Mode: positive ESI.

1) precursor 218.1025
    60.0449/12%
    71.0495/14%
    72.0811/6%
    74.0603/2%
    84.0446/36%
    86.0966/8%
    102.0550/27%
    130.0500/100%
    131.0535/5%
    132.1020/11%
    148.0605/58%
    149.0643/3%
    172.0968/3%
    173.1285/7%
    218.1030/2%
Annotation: Likely formula C9H15NO5 ([M+H]+, ion C9H16NO5+). Likely class: Carboxylic acids and derivatives. It comes off at 0.7 min.
Chance of each structure for C9H15NO5 [M+H]+: 2-(butanoylamino)pentanedioic acid, CCCC(=O)NC(CCC(=O)O)C(=O)O 0.43; something else 0.57
Annotated peaks: 60.0449 C2H6NO+; 71.0495 C4H7O+; 72.0811 C4H10N+; 84.0446 C4H6NO+; 86.0966 C5H12N+; 102.0550 C4H8NO2+; 130.0500 C5H8NO3+ (loss of C4H8O2); 132.1020 C6H14NO2+ (loss of C3H2O3); 148.0605 C5H10NO4+ (loss of C4H6O); 218.1030 precursor

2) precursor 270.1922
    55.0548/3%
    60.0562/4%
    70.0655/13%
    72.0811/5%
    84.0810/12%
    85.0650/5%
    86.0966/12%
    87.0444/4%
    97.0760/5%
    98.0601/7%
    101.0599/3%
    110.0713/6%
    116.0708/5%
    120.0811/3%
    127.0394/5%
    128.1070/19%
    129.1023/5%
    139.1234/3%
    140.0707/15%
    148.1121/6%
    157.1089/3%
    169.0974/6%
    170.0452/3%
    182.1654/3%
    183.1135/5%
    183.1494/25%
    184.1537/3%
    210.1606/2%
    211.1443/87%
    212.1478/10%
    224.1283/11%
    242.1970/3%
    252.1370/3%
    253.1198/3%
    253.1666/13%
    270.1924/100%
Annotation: Likely formula C12H23N5O2 ([M+H]+, ion C12H24N5O2+). Likely class: Carboxylic acids and derivatives. It comes off at 0.8 min.
Chance of each structure for C12H23N5O2 [M+H]+: cyclo(L-Leu-Arg), CC(C)CC1NC(=O)C(CCCNC(=N)N)NC1=O 0.45; CCC(C)C1NC(=O)C(CCCNC(=N)N)NC1=O (in silico) 0.04; something else 0.51
Annotated peaks: 70.0655 C4H8N+; 72.0811 C4H10N+; 84.0810 C5H10N+; 85.0650 C5H9O+; 86.0966 C5H12N+; 87.0444 C4H7O2+; 97.0760 C5H9N2+; 98.0601 C5H8NO+; 110.0713 C5H8N3+; 116.0708 C5H10NO2+; 128.1070 C7H14NO+; 129.1023 C6H13N2O+; 140.0707 C7H10NO2+; 148.1121 C10H14N+; 169.0974 C8H13N2O2+; 183.1135 C9H15N2O2+ (loss of C3H9N3); 183.1494 C10H19N2O+ (loss of C2H5N3O); 211.1443 C11H19N2O2+ (loss of CH5N3); 242.1970 C11H24N5O+ (loss of CO); 253.1666 C12H21N4O2+ (loss of NH3); 270.1924 precursor

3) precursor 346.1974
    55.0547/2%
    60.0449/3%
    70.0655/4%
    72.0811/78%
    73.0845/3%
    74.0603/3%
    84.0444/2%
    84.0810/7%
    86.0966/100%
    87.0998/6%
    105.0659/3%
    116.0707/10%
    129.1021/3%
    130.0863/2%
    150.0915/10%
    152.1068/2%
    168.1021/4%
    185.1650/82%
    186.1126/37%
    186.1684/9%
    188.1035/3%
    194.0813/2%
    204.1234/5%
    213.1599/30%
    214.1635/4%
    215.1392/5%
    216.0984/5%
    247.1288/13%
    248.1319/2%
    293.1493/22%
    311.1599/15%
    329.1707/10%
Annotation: Likely formula C15H27N3O6 ([M+H]+, ion C15H28N3O6+). Likely class: Polypeptides. It comes off at 0.8 min.
Chance of each structure for C15H27N3O6 [M+H]+: Val-Leu-Asp, CC(C)CC(NC(=O)C(N)C(C)C)C(=O)NC(CC(=O)O)C(=O)O 0.07; Val-Ile-Asp, CCC(C)C(NC(=O)C(N)C(C)C)C(=O)NC(CC(=O)O)C(=O)O 0.04; something else 0.89
Annotated peaks: 70.0655 C4H8N+; 72.0811 C4H10N+; 84.0810 C5H10N+; 86.0966 C5H12N+; 116.0707 C5H10NO2+; 150.0915 C9H12NO+; 168.1021 C9H14NO2+; 185.1650 C10H21N2O+; 186.1126 C9H16NO3+; 204.1234 C9H18NO4+; 213.1599 C11H21N2O2+; 215.1392 C10H19N2O3+; 216.0984 C8H14N3O4+; 247.1288 C10H19N2O5+ (loss of C5H9NO); 293.1493 C15H21N2O4+ (loss of 2 H2O + NH3); 311.1599 C15H23N2O5+ (loss of H2O + NH3); 329.1707 C15H25N2O6+ (loss of NH3)

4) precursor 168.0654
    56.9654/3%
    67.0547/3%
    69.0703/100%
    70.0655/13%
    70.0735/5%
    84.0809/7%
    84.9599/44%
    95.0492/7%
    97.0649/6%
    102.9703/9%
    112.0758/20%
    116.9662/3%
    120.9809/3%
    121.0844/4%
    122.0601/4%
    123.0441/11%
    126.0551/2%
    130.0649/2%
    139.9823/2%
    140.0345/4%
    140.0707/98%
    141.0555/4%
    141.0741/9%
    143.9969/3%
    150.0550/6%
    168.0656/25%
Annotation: Composition C8H10NO3+; not identified further. It comes off at 0.8 min.
Annotated peaks: 69.0703 C5H9+ (loss of C3HNO3); 70.0655 C4H8N+ (loss of C4H2O3); 84.0809 C5H10N+ (loss of C3O3); 95.0492 C6H7O+ (loss of C2H3NO2); 97.0649 C6H9O+ (loss of C2HNO2); 112.0758 C6H10NO+ (loss of C2O2); 123.0441 C7H7O2+ (loss of CH3NO); 140.0707 C7H10NO2+ (loss of CO); 141.0555 C7H9O3+ (loss of HCN); 150.0550 C8H8NO2+ (loss of H2O); 168.0656 precursor

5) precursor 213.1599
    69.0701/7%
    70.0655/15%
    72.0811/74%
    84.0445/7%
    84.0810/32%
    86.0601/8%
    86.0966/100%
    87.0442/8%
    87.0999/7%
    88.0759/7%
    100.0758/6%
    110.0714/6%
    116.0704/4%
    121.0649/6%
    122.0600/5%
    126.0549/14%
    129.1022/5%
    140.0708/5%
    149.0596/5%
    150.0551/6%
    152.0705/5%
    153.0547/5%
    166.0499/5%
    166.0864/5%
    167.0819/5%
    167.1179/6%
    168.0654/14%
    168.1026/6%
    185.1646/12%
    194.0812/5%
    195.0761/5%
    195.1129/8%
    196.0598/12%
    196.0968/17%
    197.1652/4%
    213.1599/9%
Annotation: Composition C11H21N2O2+; not identified further. May be an in-source fragment. It comes off at 0.8 min.
Annotated peaks: 69.0701 C5H9+; 70.0655 C4H8N+; 72.0811 C4H10N+; 84.0445 C4H6NO+; 84.0810 C5H10N+; 86.0601 C4H8NO+; 86.0966 C5H12N+; 87.0442 C4H7O2+; 88.0759 C4H10NO+; 100.0758 C5H10NO+; 116.0704 C5H10NO2+ (loss of C6H11N); 121.0649 C8H9O+ (loss of C3H12N2O); 126.0549 C6H8NO2+ (loss of C5H13N); 129.1022 C6H13N2O+ (loss of C5H8O); 140.0708 C7H10NO2+ (loss of C4H11N); 167.1179 C9H15N2O+ (loss of C2H6O); 168.1026 C9H14NO2+ (loss of C2H7N); 185.1646 C10H21N2O+ (loss of CO); 213.1599 precursor

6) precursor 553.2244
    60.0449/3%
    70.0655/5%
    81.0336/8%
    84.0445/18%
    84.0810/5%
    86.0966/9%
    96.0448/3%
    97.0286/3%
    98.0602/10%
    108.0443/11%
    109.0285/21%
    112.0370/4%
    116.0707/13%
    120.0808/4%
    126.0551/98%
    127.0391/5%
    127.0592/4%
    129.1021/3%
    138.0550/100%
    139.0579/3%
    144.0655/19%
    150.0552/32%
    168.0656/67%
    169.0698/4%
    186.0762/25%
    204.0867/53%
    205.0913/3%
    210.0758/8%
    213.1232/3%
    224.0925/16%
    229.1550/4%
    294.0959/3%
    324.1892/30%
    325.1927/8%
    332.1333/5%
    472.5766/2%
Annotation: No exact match. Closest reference: (NAG)(DAM)-None, CC(=O)NC1C(OC2C(COC(C)=O)OC(O)C(NC(C)=O)C2OC(C)C(=O)O)OC(CO)C(O)C1O ([M+H]+ 539.2083), shifted by +14.0157 (+CH2). 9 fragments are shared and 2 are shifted. Formula C22H36N2O14, [M+H]+. Treat the relationship as a lead only. It comes off at 0.8 min.
Annotated peaks: 126.0551 C6H8NO2+; 129.1021 C6H13N2O+; 138.0550 C7H8NO2+; 144.0655 C6H10NO3+; 150.0552 C8H8NO2+; 168.0656 C8H10NO3+; 186.0762 C8H12NO4+; 204.0867 C8H14NO5+; 210.0758 C10H12NO4+; 224.0925 C11H14NO4+; 294.0959 C14H16NO6+; 332.1333 C14H22NO8+

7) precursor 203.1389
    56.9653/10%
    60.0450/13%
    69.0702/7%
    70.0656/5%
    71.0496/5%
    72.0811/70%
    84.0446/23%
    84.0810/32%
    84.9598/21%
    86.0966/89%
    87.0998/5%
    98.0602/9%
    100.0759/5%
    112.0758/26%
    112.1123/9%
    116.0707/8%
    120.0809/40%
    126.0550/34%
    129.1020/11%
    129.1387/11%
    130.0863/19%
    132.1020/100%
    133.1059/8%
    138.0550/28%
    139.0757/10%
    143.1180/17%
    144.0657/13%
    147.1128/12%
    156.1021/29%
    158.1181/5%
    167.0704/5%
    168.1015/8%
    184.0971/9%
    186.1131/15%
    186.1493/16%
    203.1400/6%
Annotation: Likely formula C9H18N2O3 ([M+H]+, ion C9H19N2O3+). It comes off at 0.8 min.
Chance of each structure for C9H18N2O3 [M+H]+: Ala-Leu, CC(C)CC(NC(=O)C(C)N)C(=O)O 0.15; Ala-Ile, CCC(C)C(NC(=O)C(C)N)C(=O)O 0.05; 2-(3-aminopropanoylamino)-3-methylpentanoic acid, CCC(C)C(NC(=O)CCN)C(=O)O 0.04; something else 0.76
Annotated peaks: 60.0450 C2H6NO+; 69.0702 C5H9+; 70.0656 C4H8N+; 71.0496 C4H7O+; 72.0811 C4H10N+; 84.0446 C4H6NO+; 84.0810 C5H10N+; 86.0966 C5H12N+; 98.0602 C5H8NO+; 100.0759 C5H10NO+; 112.0758 C6H10NO+ (loss of C3H9NO2); 112.1123 C7H14N+ (loss of C2H5NO3); 116.0707 C5H10NO2+ (loss of C4H9NO); 120.0809 C8H10N+ (loss of CH9NO3); 126.0550 C6H8NO2+ (loss of C3H11NO); 129.1020 C6H13N2O+ (loss of C3H6O2); 129.1387 C7H17N2+ (loss of C2H2O3); 130.0863 C6H12NO2+ (loss of C3H7NO); 132.1020 C6H14NO2+ (loss of C3H5NO); 139.0757 C8H11O2+ (loss of CH8N2O); 143.1180 C7H15N2O+ (loss of C2H4O2); 144.0657 C6H10NO3+ (loss of C3H9N); 147.1128 C6H15N2O2+ (loss of C3H4O); 156.1021 C8H14NO2+ (loss of CH5NO); 158.1181 C8H16NO2+ (loss of CH3NO); 168.1015 C9H14NO2+ (loss of H2O + NH3); 186.1131 C9H16NO3+ (loss of NH3); 203.1400 precursor

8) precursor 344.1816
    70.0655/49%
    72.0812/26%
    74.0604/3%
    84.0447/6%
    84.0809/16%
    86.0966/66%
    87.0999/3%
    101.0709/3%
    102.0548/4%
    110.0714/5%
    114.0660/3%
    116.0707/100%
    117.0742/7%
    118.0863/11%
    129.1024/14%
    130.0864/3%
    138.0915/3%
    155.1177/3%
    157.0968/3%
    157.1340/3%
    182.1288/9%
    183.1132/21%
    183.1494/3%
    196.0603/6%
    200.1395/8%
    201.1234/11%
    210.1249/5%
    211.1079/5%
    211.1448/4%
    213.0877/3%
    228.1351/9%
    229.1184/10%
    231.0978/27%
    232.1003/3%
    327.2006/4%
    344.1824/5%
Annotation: Likely formula C15H25N3O6 ([M+H]+, ion C15H26N3O6+). Likely class: Polypeptides. It comes off at 0.8 min.
Chance of each structure for C15H25N3O6 [M+H]+: Ile-Asp-Pro, CCC(C)C(N)C(=O)NC(CC(=O)O)C(=O)N1CCCC1C(=O)O 0.49; Leu-Asp-Pro, CC(C)CC(N)C(=O)NC(CC(=O)O)C(=O)N1CCCC1C(=O)O 0.11; something else 0.40
Annotated peaks: 70.0655 C4H8N+; 72.0812 C4H10N+; 84.0447 C4H6NO+; 84.0809 C5H10N+; 86.0966 C5H12N+; 110.0714 C5H8N3+; 116.0707 C5H10NO2+; 118.0863 C5H12NO2+; 129.1024 C6H13N2O+; 182.1288 C9H16N3O+; 183.1132 C9H15N2O2+; 196.0603 C9H10NO4+; 200.1395 C9H18N3O2+; 201.1234 C9H17N2O3+; 211.1079 C10H15N2O3+; 228.1351 C10H18N3O3+; 229.1184 C10H17N2O4+; 231.0978 C9H15N2O5+; 344.1824 precursor

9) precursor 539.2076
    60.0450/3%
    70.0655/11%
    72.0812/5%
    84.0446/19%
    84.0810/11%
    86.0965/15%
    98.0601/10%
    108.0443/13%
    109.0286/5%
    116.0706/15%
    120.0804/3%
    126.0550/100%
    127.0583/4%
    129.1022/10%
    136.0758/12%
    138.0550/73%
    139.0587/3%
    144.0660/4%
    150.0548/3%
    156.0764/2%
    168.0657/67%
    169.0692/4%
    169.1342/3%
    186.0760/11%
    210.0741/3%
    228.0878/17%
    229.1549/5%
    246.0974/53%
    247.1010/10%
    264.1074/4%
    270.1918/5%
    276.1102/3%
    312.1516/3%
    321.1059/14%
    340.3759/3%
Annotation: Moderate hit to (DAG)(NAM)-None, CC(=O)NC1C(OC2C(CO)OC(O)C(NC(C)=O)C2OC(C)C(=O)O)OC(COC(C)=O)C(O)C1O; C21H34N2O14 as [M+H]+. The formula is firmer than the structure. Class: Organic oxygen compounds / Organooxygen compounds. It comes off at 0.8 min.
Annotated peaks: 84.0446 C4H6NO+; 108.0443 C6H6NO+; 126.0550 C6H8NO2+; 138.0550 C7H8NO2+; 168.0657 C8H10NO3+; 228.0878 C10H14NO5+; 246.0974 C10H16NO6+

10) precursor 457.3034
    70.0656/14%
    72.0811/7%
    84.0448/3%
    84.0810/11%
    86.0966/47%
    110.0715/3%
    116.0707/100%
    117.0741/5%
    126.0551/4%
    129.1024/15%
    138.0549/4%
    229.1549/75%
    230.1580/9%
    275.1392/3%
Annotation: Composition C22H41N4O6+; not identified further. Likely class: Carboxylic acids and derivatives. It comes off at 0.9 min.
Annotated peaks: 70.0656 C4H8N+; 72.0811 C4H10N+; 84.0810 C5H10N+; 86.0966 C5H12N+; 116.0707 C5H10NO2+; 126.0551 C6H8NO2+; 129.1024 C6H13N2O+; 229.1549 C11H21N2O3+

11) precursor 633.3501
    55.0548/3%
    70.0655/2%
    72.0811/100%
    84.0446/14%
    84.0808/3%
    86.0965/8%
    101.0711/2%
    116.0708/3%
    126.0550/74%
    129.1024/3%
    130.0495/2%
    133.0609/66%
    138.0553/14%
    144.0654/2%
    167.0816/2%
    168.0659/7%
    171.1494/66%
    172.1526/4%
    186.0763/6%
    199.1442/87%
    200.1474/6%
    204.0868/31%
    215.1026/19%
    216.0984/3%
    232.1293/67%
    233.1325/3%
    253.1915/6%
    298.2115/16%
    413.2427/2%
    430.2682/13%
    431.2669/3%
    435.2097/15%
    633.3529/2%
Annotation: Likely formula C27H48N6O11 ([M+H]+, ion C27H49N6O11+). Likely class: Saccharolipids. It comes off at 0.9 min.
Chance of each structure for C27H48N6O11 [M+H]+: CC(=O)NC1C(NC(=O)CC(NC(=O)C(NC(=O)C(NC(=O)C(N)C(C)C)C(C)C)C(C)C)C(=O)O)OC(CO)C(O)C1O (in silico) 0.19; something else 0.81
Annotated peaks: 72.0811 C4H10N+; 84.0446 C4H6NO+; 86.0965 C5H12N+; 126.0550 C6H8NO2+; 133.0609 C4H9N2O3+; 138.0553 C7H8NO2+; 168.0659 C8H10NO3+; 171.1494 C9H19N2O+; 186.0763 C8H12NO4+; 199.1442 C10H19N2O2+; 215.1026 C9H15N2O4+; 232.1293 C9H18N3O4+; 253.1915 C14H25N2O2+; 435.2097 C17H31N4O9+; 633.3529 precursor

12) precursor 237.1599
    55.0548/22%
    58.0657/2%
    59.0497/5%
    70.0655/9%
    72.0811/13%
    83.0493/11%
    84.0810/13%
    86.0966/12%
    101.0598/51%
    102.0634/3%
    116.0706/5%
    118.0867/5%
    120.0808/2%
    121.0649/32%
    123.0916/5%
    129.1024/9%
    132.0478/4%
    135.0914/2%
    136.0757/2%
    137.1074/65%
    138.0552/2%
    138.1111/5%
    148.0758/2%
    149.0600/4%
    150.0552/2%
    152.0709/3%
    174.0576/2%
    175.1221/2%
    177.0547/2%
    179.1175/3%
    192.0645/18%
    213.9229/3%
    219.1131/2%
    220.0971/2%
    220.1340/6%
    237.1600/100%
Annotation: Tentative composition C13H21N2O2+. It comes off at 0.9 min.
Annotated peaks: 55.0548 C4H7+; 59.0497 C3H7O+; 70.0655 C4H8N+; 72.0811 C4H10N+; 83.0493 C5H7O+; 84.0810 C5H10N+; 86.0966 C5H12N+; 101.0598 C5H9O2+; 116.0706 C5H10NO2+; 118.0867 C5H12NO2+; 121.0649 C8H9O+; 123.0916 C7H11N2+; 129.1024 C6H13N2O+; 137.1074 C8H13N2+; 149.0600 C9H9O2+ (loss of C4H12N2); 152.0709 C8H10NO2+ (loss of C5H11N); 179.1175 C10H15N2O+ (loss of C3H6O); 220.1340 C13H18NO2+ (loss of NH3); 237.1600 precursor

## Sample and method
Species: Mus musculus
Mass spectrometer: Q Exactive
Study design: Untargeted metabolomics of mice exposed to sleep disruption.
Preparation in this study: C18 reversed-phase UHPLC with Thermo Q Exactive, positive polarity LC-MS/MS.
Strain: C57BL/6N
Method: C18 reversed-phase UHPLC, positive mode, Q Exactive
Treatment: sleep disruption (group not specified)
Dataset: ONR MouseStudy
MassIVE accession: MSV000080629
